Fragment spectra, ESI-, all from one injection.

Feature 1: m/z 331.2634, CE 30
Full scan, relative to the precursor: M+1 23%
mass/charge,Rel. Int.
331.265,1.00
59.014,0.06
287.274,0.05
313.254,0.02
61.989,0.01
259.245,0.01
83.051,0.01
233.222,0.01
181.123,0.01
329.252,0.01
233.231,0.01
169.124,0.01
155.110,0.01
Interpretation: The ion is C22H35O2-. Class: Fatty Acyls. May be an in-source fragment. Retention 43 s.
Peak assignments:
- m/z 59.014 C2H3O2-
- m/z 83.051 C5H7O-
- m/z 169.124 C10H17O2-
- m/z 181.123 C11H17O2-
- m/z 287.274 C21H35- (loss of CO2)
- m/z 313.254 C22H33O- (loss of H2O)
- m/z 331.265 C22H35O2- (precursor)

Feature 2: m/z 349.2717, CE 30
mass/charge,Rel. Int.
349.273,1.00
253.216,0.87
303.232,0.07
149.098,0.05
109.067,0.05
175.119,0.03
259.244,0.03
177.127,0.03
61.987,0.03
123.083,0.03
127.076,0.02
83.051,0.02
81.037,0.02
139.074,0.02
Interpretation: The ion is C22H37O3-. This ion alone may not settle the call. Retention 44 s.
Peak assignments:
- m/z 253.216 C16H29O2- (loss of C6H8O)
- m/z 303.232 C20H31O2- (loss of C2H6O)
- m/z 349.273 C22H37O3- (precursor)

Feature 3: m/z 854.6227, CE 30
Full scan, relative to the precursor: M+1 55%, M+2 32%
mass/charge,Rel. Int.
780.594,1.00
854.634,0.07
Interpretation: C48H89NO9P-; most likely C46H86NO7P as [M+CH3COO]-. No structure assigned. Class: Glycerophospholipids. Retention 45 s.

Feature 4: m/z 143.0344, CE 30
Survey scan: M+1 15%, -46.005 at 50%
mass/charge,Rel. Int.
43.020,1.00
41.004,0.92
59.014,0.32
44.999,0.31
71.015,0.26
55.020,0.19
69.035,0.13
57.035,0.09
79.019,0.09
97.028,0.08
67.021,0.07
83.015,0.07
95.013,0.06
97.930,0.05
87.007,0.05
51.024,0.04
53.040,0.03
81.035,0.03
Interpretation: The ion is C6H7O4-. Retention 45 s.
Peak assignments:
- m/z 41.004 C2HO-
- m/z 43.020 C2H3O-
- m/z 44.999 CHO2- (loss of C5H6O2)
- m/z 55.020 C3H3O- (loss of C3H4O3)
- m/z 57.035 C3H5O- (loss of C3H2O3)
- m/z 59.014 C2H3O2- (loss of C4H4O2)
- m/z 69.035 C4H5O- (loss of C2H2O3)
- m/z 71.015 C3H3O2- (loss of C3H4O2)
- m/z 79.019 C5H3O- (loss of CH2O2 + H2O)
- m/z 83.015 C4H3O2- (loss of C2H4O2)
- m/z 95.013 C5H3O2- (loss of CH4O2)

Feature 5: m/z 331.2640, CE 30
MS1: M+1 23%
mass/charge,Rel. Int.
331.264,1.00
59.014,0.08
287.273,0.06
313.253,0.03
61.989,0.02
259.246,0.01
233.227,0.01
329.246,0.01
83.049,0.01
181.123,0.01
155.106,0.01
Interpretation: The ion is C22H35O2-. Class: Fatty Acyls. Retention 48 s.
Peak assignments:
- m/z 59.014 C2H3O2-
- m/z 83.049 C5H7O-
- m/z 181.123 C11H17O2-
- m/z 233.227 C17H29- (loss of C5H6O2)
- m/z 287.273 C21H35- (loss of CO2)
- m/z 313.253 C22H33O- (loss of H2O)
- m/z 331.264 C22H35O2- (precursor)

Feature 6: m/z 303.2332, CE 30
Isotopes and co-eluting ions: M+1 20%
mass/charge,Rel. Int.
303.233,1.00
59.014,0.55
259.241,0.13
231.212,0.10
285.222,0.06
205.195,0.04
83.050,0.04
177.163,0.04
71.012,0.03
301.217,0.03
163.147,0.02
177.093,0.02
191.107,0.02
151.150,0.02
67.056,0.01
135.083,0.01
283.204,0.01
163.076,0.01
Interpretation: C20H31O2-; most likely C20H32O2 as [M-H]-. No structure assigned. Class: Fatty Acyls. Retention 49 s.
Peak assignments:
- m/z 59.014 C2H3O2-
- m/z 83.050 C5H7O-
- m/z 205.195 C15H25- (loss of C5H6O2)
- m/z 231.212 C17H27- (loss of C3H4O2)
- m/z 285.222 C20H29O- (loss of H2O)
- m/z 303.233 C20H31O2- (precursor)

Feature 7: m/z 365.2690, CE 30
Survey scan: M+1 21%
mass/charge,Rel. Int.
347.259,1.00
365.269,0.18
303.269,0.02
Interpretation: C22H37O4-; most likely C22H38O4 as [M-H]-. No structure assigned. Retention 52 s.
Peak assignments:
- m/z 347.259 C22H35O3- (loss of H2O)
- m/z 365.269 C22H37O4- (precursor)

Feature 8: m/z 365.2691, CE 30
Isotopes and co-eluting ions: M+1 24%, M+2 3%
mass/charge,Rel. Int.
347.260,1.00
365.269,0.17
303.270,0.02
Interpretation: C22H37O4-; most likely C22H38O4 as [M-H]-. No structure assigned. Class: Fatty Acyls. Retention 55 s.
Peak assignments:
- m/z 347.260 C22H35O3- (loss of H2O)
- m/z 365.269 C22H37O4- (precursor)

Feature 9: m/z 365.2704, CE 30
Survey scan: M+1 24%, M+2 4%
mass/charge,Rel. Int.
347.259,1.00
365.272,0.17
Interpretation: C22H37O4-; most likely C22H38O4 as [M-H]-. No structure assigned. Class: Fatty Acyls. Retention 57 s.
Peak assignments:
- m/z 347.259 C22H35O3- (loss of H2O)
- m/z 365.272 C22H37O4- (precursor)

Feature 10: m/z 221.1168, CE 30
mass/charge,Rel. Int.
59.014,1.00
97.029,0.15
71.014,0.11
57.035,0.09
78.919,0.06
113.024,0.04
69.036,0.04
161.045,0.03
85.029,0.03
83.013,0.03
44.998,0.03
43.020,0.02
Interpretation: The ion is C13H17O3-. Retention 68 s.
Peak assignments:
- m/z 57.035 C3H5O-
- m/z 59.014 C2H3O2-
- m/z 71.014 C3H3O2-
- m/z 97.029 C5H5O2-
- m/z 113.024 C5H5O3-

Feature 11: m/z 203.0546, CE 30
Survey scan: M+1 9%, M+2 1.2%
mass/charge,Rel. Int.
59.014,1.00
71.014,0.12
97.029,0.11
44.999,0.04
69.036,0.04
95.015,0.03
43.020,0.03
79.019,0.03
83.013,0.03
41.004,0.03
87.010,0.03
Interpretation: The ion is C8H11O6-. Retention 73 s.
Peak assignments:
- m/z 59.014 C2H3O2-
- m/z 71.014 C3H3O2-
- m/z 97.029 C5H5O2-
Structure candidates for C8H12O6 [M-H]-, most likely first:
- CC(=O)OC1C2OCC(O2)C(O)C1O 10%
- CC(=O)OC1C(O)C2COC(O2)C1O 10%
- none of these 80%

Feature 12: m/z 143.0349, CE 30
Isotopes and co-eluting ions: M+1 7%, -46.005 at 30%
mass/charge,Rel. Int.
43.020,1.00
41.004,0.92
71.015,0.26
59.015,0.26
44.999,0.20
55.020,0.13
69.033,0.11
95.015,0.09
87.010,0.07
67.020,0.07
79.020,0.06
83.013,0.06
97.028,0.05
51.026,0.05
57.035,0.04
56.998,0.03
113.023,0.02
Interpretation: The ion is C6H7O4-. Retention 74 s.
Peak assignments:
- m/z 41.004 C2HO-
- m/z 43.020 C2H3O-
- m/z 44.999 CHO2- (loss of C5H6O2)
- m/z 67.020 C4H3O- (loss of C2H4O3)
- m/z 69.033 C4H5O- (loss of C2H2O3)
- m/z 71.015 C3H3O2- (loss of C3H4O2)
- m/z 79.020 C5H3O- (loss of CH2O2 + H2O)
- m/z 83.013 C4H3O2- (loss of C2H4O2)
- m/z 87.010 C3H3O3- (loss of C3H4O)
- m/z 95.015 C5H3O2- (loss of CH4O2)

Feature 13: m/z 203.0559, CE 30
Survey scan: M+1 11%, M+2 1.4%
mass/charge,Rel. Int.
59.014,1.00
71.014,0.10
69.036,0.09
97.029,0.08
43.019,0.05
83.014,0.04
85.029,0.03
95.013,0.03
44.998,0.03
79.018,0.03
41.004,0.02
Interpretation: The ion is C8H11O6-. Retention 75 s.
Peak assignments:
- m/z 43.019 C2H3O-
- m/z 59.014 C2H3O2-
- m/z 71.014 C3H3O2-
- m/z 97.029 C5H5O2-
Structure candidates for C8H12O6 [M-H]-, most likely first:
- CC(=O)OC1C2OCC(O2)C(O)C1O 10%
- CC(=O)OC1C(O)C2COC(O2)C1O 10%
- none of these 80%

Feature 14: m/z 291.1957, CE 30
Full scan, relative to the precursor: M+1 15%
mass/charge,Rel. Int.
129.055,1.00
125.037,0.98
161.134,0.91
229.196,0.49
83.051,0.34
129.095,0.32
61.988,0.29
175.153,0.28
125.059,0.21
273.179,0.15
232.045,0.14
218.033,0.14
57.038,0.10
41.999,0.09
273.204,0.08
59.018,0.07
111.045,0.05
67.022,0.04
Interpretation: The ion is C18H27O3-. Class: Fatty Acyls. Retention 75 s.
Peak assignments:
- m/z 83.051 C5H7O-
- m/z 111.045 C6H7O2-
- m/z 129.055 C6H9O3-
- m/z 161.134 C12H17-
- m/z 229.196 C17H25- (loss of CH2O3)

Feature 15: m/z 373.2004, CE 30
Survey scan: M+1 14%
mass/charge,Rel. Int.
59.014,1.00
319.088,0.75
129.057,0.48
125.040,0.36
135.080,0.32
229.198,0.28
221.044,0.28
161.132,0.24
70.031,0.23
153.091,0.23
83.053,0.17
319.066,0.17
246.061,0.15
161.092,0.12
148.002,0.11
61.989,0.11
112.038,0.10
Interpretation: The ion is C20H30NaO5-. This ion alone may not settle the call. Retention 76 s.
Peak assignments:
- m/z 59.014 C2H3O2-
- m/z 129.057 C6H9O3-
- m/z 135.080 C7H12NaO-
- m/z 153.091 C7H14NaO2-

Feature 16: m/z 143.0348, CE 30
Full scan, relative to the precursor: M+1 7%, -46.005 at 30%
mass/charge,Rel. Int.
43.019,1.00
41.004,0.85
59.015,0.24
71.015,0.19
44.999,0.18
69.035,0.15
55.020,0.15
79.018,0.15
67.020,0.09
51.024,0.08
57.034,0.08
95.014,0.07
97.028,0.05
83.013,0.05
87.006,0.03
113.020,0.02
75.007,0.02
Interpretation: The ion is C6H7O4-. Retention 79 s.
Peak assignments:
- m/z 41.004 C2HO-
- m/z 43.019 C2H3O-
- m/z 44.999 CHO2- (loss of C5H6O2)
- m/z 51.024 C4H3- (loss of C2H4O4)
- m/z 57.034 C3H5O- (loss of C3H2O3)
- m/z 59.015 C2H3O2- (loss of C4H4O2)
- m/z 67.020 C4H3O- (loss of C2H4O3)
- m/z 69.035 C4H5O- (loss of C2H2O3)
- m/z 79.018 C5H3O- (loss of CH2O2 + H2O)
- m/z 83.013 C4H3O2- (loss of C2H4O2)
- m/z 95.014 C5H3O2- (loss of CH4O2)
- m/z 97.028 C5H5O2- (loss of CH2O2)

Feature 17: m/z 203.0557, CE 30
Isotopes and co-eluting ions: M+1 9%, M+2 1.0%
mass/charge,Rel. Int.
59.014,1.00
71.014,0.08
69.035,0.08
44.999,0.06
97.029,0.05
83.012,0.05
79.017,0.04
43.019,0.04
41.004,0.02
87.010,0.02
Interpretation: The ion is C8H11O6-. Retention 80 s.
Peak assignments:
- m/z 44.999 CHO2-
- m/z 59.014 C2H3O2-
- m/z 69.035 C4H5O-
- m/z 71.014 C3H3O2-
- m/z 97.029 C5H5O2-
Structure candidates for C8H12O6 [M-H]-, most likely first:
- CC(=O)OC1C2OCC(O2)C(O)C1O 10%
- CC(=O)OC1C(O)C2COC(O2)C1O 10%
- none of these 80%

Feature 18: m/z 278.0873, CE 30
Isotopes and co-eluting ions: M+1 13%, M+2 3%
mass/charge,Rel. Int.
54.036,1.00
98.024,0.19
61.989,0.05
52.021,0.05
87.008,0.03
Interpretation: Best formula C10H17NO8 as [M-H]-; not identified further. Retention 81 s.
Peak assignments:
- m/z 54.036 C3H4N-
- m/z 98.024 C4H4NO2-

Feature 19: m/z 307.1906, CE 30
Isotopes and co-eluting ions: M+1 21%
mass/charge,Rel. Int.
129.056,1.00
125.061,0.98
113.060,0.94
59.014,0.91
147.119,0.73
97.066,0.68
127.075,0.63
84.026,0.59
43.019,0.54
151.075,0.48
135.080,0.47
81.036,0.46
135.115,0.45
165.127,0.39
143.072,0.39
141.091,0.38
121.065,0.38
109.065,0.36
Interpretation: The ion is C18H27O4-. Retention 82 s.
Peak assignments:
- m/z 43.019 C2H3O-
- m/z 59.014 C2H3O2-
- m/z 81.036 C5H5O-
- m/z 97.066 C6H9O-
- m/z 109.065 C7H9O-
- m/z 113.060 C6H9O2-
- m/z 125.061 C7H9O2-
- m/z 129.056 C6H9O3-
- m/z 141.091 C8H13O2-
- m/z 143.072 C7H11O3-
- m/z 147.119 C11H15-

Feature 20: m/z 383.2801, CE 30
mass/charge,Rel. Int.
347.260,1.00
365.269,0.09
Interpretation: C22H39O5-; most likely C22H40O5 as [M-H]-. No structure assigned. Class: Fatty Acyls. Retention 86 s.
Peak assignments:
- m/z 347.260 C22H35O3- (loss of 2 H2O)
- m/z 365.269 C22H37O4- (loss of H2O)
Structure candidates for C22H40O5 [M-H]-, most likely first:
- CCCCC(C)(O)CC=CC1C(O)CC(=O)C1CCCCCCC(O)CO 9%
- CCCCC(C)CC(O)CCC1C(O)CC(=O)C1CCCCCCC(=O)O (in silico) 3%
- none of these 88%

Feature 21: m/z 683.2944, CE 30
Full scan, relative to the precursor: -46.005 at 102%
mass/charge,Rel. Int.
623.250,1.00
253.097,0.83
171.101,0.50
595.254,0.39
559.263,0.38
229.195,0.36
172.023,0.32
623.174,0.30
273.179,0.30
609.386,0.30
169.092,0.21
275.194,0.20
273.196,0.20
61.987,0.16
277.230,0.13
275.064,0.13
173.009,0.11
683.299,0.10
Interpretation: Level 4: C32H40FN8O8-. Retention 89 s.
Peak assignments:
- m/z 173.009 C6H5O6-
- m/z 229.195 C17H25-
- m/z 683.299 C32H40FN8O8- (precursor)

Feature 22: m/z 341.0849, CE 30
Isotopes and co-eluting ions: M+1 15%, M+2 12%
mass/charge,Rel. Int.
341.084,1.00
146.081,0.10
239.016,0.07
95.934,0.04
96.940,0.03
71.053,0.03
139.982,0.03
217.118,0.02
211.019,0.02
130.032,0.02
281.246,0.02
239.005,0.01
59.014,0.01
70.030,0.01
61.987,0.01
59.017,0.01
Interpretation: C11H21N2O6S2-; most likely C11H22N2O6S2 as [M-H]-. No structure assigned. Class: Carboxylic acids and derivatives. Retention 90 s.
Peak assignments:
- m/z 59.014 C2H3O2-
- m/z 70.030 C3H4NO-
- m/z 146.081 C6H12NO3-
- m/z 211.019 C8H7N2O3S-
- m/z 217.118 C9H17N2O4-
- m/z 239.005 C7H11O5S2-
- m/z 239.016 C6H11N2O4S2-
- m/z 341.084 C11H21N2O6S2- (precursor)
Structure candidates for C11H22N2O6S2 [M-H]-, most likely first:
- CC(C)(CO)C(O)C(=O)NCCC(=O)NCCS(=O)(=O)S (in silico) 12%
- none of these 88%

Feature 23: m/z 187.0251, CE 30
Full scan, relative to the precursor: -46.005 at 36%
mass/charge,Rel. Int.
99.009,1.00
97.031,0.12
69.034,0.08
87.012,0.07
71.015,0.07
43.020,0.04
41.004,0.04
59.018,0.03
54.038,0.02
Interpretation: The ion is C7H7O6-. Retention 91 s.
Peak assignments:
- m/z 69.034 C4H5O-
- m/z 71.015 C3H3O2-
- m/z 99.009 C4H3O3- (loss of C3H4O3)

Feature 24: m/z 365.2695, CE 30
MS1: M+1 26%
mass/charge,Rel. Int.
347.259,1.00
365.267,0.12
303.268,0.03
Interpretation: C22H37O4-; most likely C22H38O4 as [M-H]-. No structure assigned. Class: Fatty Acyls. Retention 92 s.
Peak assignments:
- m/z 347.259 C22H35O3- (loss of H2O)
- m/z 365.267 C22H37O4- (precursor)

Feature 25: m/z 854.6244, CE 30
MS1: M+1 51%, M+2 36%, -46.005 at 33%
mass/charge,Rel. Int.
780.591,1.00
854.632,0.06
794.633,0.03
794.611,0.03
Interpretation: The ion is C48H89NO9P-. Class: Glycerophospholipids. Retention 100 s.
Peak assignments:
- m/z 780.591 C45H83NO7P- (loss of C3H6O2)
- m/z 854.632 C48H89NO9P- (precursor)

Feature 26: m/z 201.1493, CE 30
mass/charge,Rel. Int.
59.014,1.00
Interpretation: C11H21O3-; most likely C11H22O3 as [M-H]-. No structure assigned. Retention 101 s.
Peak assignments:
- m/z 59.014 C2H3O2-
Structure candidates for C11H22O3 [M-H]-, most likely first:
- 3S-hydroxy-undecanoic acid, CCCCCCCCC(O)CC(=O)O 21%
- none of these 79%

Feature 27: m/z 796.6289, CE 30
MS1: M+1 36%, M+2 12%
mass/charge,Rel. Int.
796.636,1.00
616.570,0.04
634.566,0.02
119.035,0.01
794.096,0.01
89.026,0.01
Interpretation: Lipid HexCer 40:2;O3 (C46H87NO9, [M-H]-); chains and positions are not fixed. Retention 102 s.
Peak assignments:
- m/z 119.035 C4H7O4-
- m/z 616.570 C40H74NO3-
- m/z 634.566 C36H76NO7-
- m/z 796.636 C46H86NO9- (precursor)

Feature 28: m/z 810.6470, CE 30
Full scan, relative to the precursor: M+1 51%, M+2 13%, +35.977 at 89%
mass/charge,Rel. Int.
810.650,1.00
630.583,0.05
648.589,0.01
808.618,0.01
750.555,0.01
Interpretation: Lipid HexCer 41:2;O3 (C47H89NO9, [M-H]-); chains and positions are not fixed. Retention 103 s.
Peak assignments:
- m/z 630.583 C41H76NO3-
- m/z 648.589 C41H78NO4-
- m/z 810.650 C47H88NO9- (precursor)

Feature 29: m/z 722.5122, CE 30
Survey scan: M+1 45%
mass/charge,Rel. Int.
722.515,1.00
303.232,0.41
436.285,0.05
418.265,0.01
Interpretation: C41H73NO7P-; most likely C41H74NO7P as [M-H]-. No structure assigned. Class: Glycerophospholipids. Retention 105 s.
Peak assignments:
- m/z 303.232 C20H31O2-
- m/z 436.285 C21H43NO6P-
- m/z 722.515 C41H73NO7P- (precursor)

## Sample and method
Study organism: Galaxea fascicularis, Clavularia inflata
MS platform: ABI Sciex 6600 TripleTOF
Preparation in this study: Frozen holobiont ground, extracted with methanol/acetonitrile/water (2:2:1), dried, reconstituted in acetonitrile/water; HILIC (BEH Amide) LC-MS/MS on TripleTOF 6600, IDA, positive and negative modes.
Method: HILIC, negative mode
Material: whole coral holobiont
Treatment: heat stress (33 °C)
Time: 72 h
Sample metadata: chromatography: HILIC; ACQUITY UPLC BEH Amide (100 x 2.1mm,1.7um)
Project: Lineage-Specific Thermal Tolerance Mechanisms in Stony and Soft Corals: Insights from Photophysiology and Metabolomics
